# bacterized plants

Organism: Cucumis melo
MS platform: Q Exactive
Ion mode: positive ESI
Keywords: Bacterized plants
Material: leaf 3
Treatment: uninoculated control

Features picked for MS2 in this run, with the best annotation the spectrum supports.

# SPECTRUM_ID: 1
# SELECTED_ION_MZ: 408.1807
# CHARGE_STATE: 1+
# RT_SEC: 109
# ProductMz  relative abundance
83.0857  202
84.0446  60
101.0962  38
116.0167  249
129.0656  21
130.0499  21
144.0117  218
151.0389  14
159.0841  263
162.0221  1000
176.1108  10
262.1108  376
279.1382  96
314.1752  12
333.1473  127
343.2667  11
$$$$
Likely formula C16H29N3O7S ([M+H]+, ion C16H30N3O7S+). Class: Carboxylic acids and derivatives.
Structure candidates for C16H29N3O7S [M+H]+, most likely first: CCCC(CCO)SCC(NC(=O)CCC(N)C(=O)O)C(=O)NCC(=O)O 0.30 | other 0.70
Assigned peaks: 83.0857: C6H11+ | 84.0446: C4H6NO+ | 116.0167: C4H6NOS+ | 144.0117: C5H6NO2S+ | 159.0841: C8H15OS+ | 162.0221: C5H8NO3S+ | 262.1108: C11H20NO4S+ | 279.1382: C11H23N2O4S+ | 333.1473: C14H25N2O5S+

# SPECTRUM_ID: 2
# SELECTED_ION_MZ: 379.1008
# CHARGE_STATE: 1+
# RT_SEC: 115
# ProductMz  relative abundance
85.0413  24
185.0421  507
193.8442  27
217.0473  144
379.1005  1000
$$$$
Likely formula C16H20O9 ([M+Na]+, ion C16H20NaO9+).
Structure candidates for C16H20O9 [M+Na]+, most likely first: COc1cc(C=CC(=O)O)ccc1OC1OC(CO)C(O)C(O)C1O 0.12 | Feruloyl Hexoside, COc1cc(C=CC(=O)OC2OC(CO)C(O)C(O)C2O)ccc1O 0.10 | COc1ccc(C=CC(=O)O)cc1OC1OC(CO)C(O)C(O)C1O 0.04 | other 0.74
Assigned peaks: 185.0421: C6H10NaO5+ | 217.0473: C10H10NaO4+ | 379.1005: precursor

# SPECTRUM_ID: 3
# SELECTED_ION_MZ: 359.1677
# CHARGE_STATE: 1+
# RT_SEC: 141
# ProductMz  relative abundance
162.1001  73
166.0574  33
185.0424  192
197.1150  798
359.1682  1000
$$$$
Likely formula C15H28O8 ([M+Na]+, ion C15H28NaO8+). Class: Fatty Acyls.
Assigned peaks: 185.0424: C6H10NaO5+ | 197.1150: C9H18NaO3+ | 359.1682: precursor
